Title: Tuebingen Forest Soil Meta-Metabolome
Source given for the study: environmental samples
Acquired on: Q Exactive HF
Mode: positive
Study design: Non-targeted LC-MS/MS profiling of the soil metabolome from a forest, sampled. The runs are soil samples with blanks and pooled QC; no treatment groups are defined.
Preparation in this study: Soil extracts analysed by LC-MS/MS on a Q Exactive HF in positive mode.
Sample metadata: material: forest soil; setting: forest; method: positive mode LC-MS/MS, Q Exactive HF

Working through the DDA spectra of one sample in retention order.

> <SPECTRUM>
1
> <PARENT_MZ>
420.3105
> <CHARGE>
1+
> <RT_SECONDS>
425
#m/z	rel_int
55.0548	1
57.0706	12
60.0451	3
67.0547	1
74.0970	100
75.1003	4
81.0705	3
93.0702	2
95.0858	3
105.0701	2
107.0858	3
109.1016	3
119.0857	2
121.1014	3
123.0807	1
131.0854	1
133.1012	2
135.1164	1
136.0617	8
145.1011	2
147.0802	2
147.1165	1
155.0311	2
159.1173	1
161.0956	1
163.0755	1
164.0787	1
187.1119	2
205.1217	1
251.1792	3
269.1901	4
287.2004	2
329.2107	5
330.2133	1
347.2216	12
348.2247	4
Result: Ion formula C25H42NO4+; adduct and structure open. Class: Prenol lipids. Confidence 0.99.
Annotated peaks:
  57.0706: C4H9+
  347.2216: C21H31O4+

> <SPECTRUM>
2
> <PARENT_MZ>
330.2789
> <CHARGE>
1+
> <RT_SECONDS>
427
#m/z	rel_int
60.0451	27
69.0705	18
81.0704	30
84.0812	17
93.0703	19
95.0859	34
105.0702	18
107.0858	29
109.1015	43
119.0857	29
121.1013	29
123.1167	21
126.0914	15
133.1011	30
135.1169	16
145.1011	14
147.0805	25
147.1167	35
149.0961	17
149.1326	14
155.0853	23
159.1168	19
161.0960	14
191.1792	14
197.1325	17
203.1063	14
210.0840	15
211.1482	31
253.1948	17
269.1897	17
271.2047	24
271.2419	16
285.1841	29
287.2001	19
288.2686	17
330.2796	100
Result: Ion formula C22H36NO+; adduct and structure open. Confidence 0.97.
Annotated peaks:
  60.0451: C2H6NO+
  69.0705: C5H9+
  81.0704: C6H9+
  84.0812: C5H10N+
  93.0703: C7H9+
  95.0859: C7H11+
  105.0702: C8H9+
  107.0858: C8H11+
  109.1015: C8H13+
  119.0857: C9H11+
  126.0914: C7H12NO+
  147.0805: C10H11O+
  149.0961: C10H13O+
  149.1326: C11H17+
  155.0853: C12H11+
  161.0960: C11H13O+
  191.1792: C14H23+
  253.1948: C19H25+
  271.2419: C20H31+
  288.2686: C20H34N+
  330.2796: C22H36NO+ precursor

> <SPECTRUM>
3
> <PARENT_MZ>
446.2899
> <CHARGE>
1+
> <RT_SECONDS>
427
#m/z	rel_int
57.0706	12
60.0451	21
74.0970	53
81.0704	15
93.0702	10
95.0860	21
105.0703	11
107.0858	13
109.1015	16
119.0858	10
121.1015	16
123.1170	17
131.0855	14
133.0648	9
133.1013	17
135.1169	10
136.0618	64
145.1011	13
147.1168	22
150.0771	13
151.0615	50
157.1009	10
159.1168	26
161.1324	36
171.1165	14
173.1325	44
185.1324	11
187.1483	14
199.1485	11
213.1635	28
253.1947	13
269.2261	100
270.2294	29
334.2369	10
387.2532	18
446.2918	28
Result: Ion formula C26H40NO5+; adduct and structure open. Confidence 0.98.
Annotated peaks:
  57.0706: C4H9+
  60.0451: C2H6NO+
  74.0970: C4H12N+
  81.0704: C6H9+
  93.0702: C7H9+
  95.0860: C7H11+
  105.0703: C8H9+
  107.0858: C8H11+
  109.1015: C8H13+
  119.0858: C9H11+
  133.0648: C9H9O+
  150.0771: C5H12NO4+
  161.1324: C12H17+
  185.1324: C14H17+
  187.1483: C14H19+
  199.1485: C15H19+
  213.1635: C16H21+
  253.1947: C19H25+
  269.2261: C20H29+
  387.2532: C24H35O4+
  446.2918: C26H40NO5+ precursor

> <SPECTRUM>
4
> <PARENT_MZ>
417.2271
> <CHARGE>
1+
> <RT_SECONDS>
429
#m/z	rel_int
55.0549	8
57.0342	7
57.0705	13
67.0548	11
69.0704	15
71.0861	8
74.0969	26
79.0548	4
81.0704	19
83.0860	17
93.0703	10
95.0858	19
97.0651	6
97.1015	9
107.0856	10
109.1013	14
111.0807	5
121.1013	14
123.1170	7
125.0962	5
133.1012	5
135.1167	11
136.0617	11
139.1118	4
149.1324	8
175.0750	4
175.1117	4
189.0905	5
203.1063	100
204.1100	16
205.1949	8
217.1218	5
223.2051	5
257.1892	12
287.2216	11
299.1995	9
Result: Ion C24H33O6+, likely [M+H]+ of C24H32O6; structure open. Confidence 0.94.
Annotated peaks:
  55.0549: C4H7+
  57.0342: C3H5O+
  57.0705: C4H9+
  67.0548: C5H7+
  69.0704: C5H9+
  71.0861: C5H11+
  79.0548: C6H7+
  81.0704: C6H9+
  83.0860: C6H11+
  93.0703: C7H9+
  95.0858: C7H11+
  97.0651: C6H9O+
  97.1015: C7H13+
  107.0856: C8H11+
  109.1013: C8H13+
  111.0807: C7H11O+
  125.0962: C8H13O+
  139.1118: C9H15O+
  149.1324: C11H17+
  175.0750: C11H11O2+
  175.1117: C12H15O+
  189.0905: C12H13O2+
  203.1063: C13H15O2+
  205.1949: C15H25+
  217.1218: C14H17O2+
  223.2051: C15H27O+

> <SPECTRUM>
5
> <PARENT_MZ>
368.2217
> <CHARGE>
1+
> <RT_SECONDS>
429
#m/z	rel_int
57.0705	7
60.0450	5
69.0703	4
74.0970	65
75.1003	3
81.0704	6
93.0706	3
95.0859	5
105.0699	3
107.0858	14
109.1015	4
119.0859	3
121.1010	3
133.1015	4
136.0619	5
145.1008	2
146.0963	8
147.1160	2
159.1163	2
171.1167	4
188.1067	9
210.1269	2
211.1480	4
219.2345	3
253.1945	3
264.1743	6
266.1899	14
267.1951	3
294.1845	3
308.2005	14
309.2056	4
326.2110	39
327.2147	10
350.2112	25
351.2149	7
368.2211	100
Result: Ion formula C23H30NO3+; adduct and structure open. Confidence 1.00.
Annotated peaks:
  57.0705: C4H9+
  60.0450: C2H6NO+
  69.0703: C5H9+
  74.0970: C4H12N+
  81.0704: C6H9+
  93.0706: C7H9+
  95.0859: C7H11+
  105.0699: C8H9+
  107.0858: C8H11+
  109.1015: C8H13+
  119.0859: C9H11+
  146.0963: C10H12N+
  188.1067: C12H14NO+
  211.1480: C16H19+
  253.1945: C19H25+
  264.1743: C19H22N+
  266.1899: C19H24N+
  308.2005: C21H26NO+
  326.2110: C21H28NO2+
  350.2112: C23H28NO2+
  368.2211: C23H30NO3+ precursor

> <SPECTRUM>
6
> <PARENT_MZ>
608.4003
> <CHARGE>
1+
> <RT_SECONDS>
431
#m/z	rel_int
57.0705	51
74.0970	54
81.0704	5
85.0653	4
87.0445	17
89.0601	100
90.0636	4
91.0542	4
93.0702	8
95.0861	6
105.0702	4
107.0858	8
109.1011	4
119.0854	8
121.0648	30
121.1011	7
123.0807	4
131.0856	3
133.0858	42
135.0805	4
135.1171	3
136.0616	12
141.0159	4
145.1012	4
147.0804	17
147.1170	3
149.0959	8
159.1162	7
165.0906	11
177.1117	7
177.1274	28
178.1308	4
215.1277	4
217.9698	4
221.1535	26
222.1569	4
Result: Ion formula C30H58NO11+; adduct and structure open. Confidence 0.99.
Annotated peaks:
  57.0705: C4H9+
  81.0704: C6H9+
  87.0445: C4H7O2+
  89.0601: C4H9O2+
  91.0542: C7H7+
  93.0702: C7H9+
  95.0861: C7H11+
  105.0702: C8H9+
  107.0858: C8H11+
  109.1011: C8H13+
  119.0854: C9H11+
  121.0648: C8H9O+
  135.0805: C9H11O+
  147.0804: C10H11O+
  149.0959: C10H13O+
  165.0906: C10H13O2+
  177.1117: C8H17O4+
  177.1274: C12H17O+
  221.1535: C14H21O2+

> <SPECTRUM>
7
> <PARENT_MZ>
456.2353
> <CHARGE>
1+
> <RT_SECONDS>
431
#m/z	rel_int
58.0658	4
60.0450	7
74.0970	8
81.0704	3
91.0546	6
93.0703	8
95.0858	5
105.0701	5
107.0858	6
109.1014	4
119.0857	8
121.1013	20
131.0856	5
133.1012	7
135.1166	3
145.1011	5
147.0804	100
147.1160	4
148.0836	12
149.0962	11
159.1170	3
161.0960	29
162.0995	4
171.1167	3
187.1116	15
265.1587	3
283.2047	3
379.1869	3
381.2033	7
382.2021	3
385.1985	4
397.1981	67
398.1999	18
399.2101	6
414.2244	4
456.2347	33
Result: Ion formula C24H35NNaO6+; adduct and structure open. Another ion of the same compound would help confirm this. Confidence 0.91.
Annotated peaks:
  58.0658: C3H8N+
  60.0450: C2H6NO+
  74.0970: C4H12N+
  91.0546: C7H7+
  93.0703: C7H9+
  95.0858: C7H11+
  105.0701: C8H9+
  107.0858: C8H11+
  109.1014: C8H13+
  119.0857: C9H11+
  147.0804: C10H11O+
  149.0962: C10H13O+
  161.0960: C11H13O+
  187.1116: C13H15O+
  381.2033: C22H30NaO4+
  385.1985: C21H30NaO5+
  397.1981: C22H30NaO5+
  414.2244: C22H33NNaO5+
  456.2347: C24H35NNaO6+ precursor

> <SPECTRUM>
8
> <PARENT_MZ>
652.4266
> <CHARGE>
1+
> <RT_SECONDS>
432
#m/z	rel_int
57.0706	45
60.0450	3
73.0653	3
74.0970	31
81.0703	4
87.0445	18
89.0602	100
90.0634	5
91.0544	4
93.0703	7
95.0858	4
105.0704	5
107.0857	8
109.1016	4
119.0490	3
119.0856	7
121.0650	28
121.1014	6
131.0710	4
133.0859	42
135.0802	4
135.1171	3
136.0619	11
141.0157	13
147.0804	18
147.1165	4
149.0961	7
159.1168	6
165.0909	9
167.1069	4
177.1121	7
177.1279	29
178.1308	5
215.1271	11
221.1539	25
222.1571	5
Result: Ion formula C32H62NO12+; adduct and structure open. Class: Benzene and substituted derivatives. Confidence 0.97.
Annotated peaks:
  57.0706: C4H9+
  81.0703: C6H9+
  87.0445: C4H7O2+
  89.0602: C4H9O2+
  93.0703: C7H9+
  95.0858: C7H11+
  105.0704: C8H9+
  107.0857: C8H11+
  119.0856: C9H11+
  121.0650: C8H9O+
  147.0804: C10H11O+
  149.0961: C10H13O+
  165.0909: C10H13O2+
  167.1069: C10H15O2+
  177.1121: C8H17O4+
  177.1279: C12H17O+
  215.1271: C11H19O4+
  221.1539: C14H21O2+

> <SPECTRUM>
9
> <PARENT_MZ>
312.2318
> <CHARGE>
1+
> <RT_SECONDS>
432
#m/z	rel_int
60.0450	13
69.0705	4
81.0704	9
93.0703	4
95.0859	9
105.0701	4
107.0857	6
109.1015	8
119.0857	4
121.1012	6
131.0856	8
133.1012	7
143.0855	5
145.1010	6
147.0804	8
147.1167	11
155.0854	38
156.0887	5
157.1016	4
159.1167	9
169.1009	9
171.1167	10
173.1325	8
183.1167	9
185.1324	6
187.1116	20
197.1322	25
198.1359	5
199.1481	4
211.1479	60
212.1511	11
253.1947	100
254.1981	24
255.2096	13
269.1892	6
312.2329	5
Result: Ion formula C21H30NO+; adduct and structure open. Confidence 0.94.
Annotated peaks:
  60.0450: C2H6NO+
  81.0704: C6H9+
  95.0859: C7H11+
  107.0857: C8H11+
  109.1015: C8H13+
  119.0857: C9H11+
  143.0855: C11H11+
  147.0804: C10H11O+
  155.0854: C12H11+
  169.1009: C13H13+
  183.1167: C14H15+
  185.1324: C14H17+
  187.1116: C13H15O+
  197.1322: C15H17+
  199.1481: C15H19+
  211.1479: C16H19+
  253.1947: C19H25+
  312.2329: C21H30NO+ precursor

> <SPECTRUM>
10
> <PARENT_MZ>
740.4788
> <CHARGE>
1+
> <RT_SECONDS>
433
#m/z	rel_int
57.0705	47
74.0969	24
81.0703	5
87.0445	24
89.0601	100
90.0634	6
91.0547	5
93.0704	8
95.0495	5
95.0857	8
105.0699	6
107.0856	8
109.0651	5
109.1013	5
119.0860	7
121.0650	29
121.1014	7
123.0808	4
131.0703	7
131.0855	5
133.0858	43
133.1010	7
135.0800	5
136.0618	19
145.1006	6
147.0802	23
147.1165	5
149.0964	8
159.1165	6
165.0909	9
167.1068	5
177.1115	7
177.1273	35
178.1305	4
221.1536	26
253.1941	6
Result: Ion formula C36H70NO14+; adduct and structure open. Confidence 0.94.
Annotated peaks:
  57.0705: C4H9+
  81.0703: C6H9+
  87.0445: C4H7O2+
  89.0601: C4H9O2+
  91.0547: C7H7+
  93.0704: C7H9+
  95.0495: C6H7O+
  95.0857: C7H11+
  105.0699: C8H9+
  107.0856: C8H11+
  109.0651: C7H9O+
  109.1013: C8H13+
  119.0860: C9H11+
  121.0650: C8H9O+
  123.0808: C8H11O+
  131.0703: C6H11O3+
  135.0800: C9H11O+
  147.0802: C10H11O+
  149.0964: C10H13O+
  165.0909: C10H13O2+
  167.1068: C10H15O2+
  177.1115: C8H17O4+
  177.1273: C12H17O+
  221.1536: C14H21O2+

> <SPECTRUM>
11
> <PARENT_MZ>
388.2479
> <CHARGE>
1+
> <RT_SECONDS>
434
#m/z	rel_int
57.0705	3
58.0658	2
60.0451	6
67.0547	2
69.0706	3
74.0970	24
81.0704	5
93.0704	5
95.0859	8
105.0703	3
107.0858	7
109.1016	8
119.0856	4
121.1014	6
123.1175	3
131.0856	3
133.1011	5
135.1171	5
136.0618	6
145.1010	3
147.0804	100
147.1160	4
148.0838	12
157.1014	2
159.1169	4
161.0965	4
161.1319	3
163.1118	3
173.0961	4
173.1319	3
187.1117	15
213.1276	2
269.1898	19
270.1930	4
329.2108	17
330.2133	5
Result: Ion formula C23H34NO4+; adduct and structure open. Confidence 0.97.
Annotated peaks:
  81.0704: C6H9+
  93.0704: C7H9+
  95.0859: C7H11+
  107.0858: C8H11+
  109.1016: C8H13+
  147.0804: C10H11O+
  187.1117: C13H15O+
  269.1898: C19H25O+
  329.2108: C21H29O3+

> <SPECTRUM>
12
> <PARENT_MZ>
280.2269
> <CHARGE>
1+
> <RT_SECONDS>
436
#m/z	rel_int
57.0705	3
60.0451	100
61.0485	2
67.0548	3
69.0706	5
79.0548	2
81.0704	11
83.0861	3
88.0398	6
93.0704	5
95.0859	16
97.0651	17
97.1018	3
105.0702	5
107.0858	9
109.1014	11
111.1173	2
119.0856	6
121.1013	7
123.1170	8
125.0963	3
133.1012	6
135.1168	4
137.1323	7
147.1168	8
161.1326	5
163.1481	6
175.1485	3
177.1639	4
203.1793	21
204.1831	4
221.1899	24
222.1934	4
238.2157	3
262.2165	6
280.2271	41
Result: Ion formula C17H30NO2+; adduct and structure open. Confidence 0.99.
Annotated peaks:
  60.0451: C2H6NO+
  69.0706: C5H9+
  81.0704: C6H9+
  88.0398: C3H6NO2+
  93.0704: C7H9+
  95.0859: C7H11+
  97.0651: C6H9O+
  105.0702: C8H9+
  107.0858: C8H11+
  109.1014: C8H13+
  119.0856: C9H11+
  137.1323: C10H17+
  161.1326: C12H17+
  163.1481: C12H19+
  177.1639: C13H21+
  203.1793: C15H23+
  221.1899: C15H25O+
  262.2165: C17H28NO+
  280.2271: C17H30NO2+ precursor
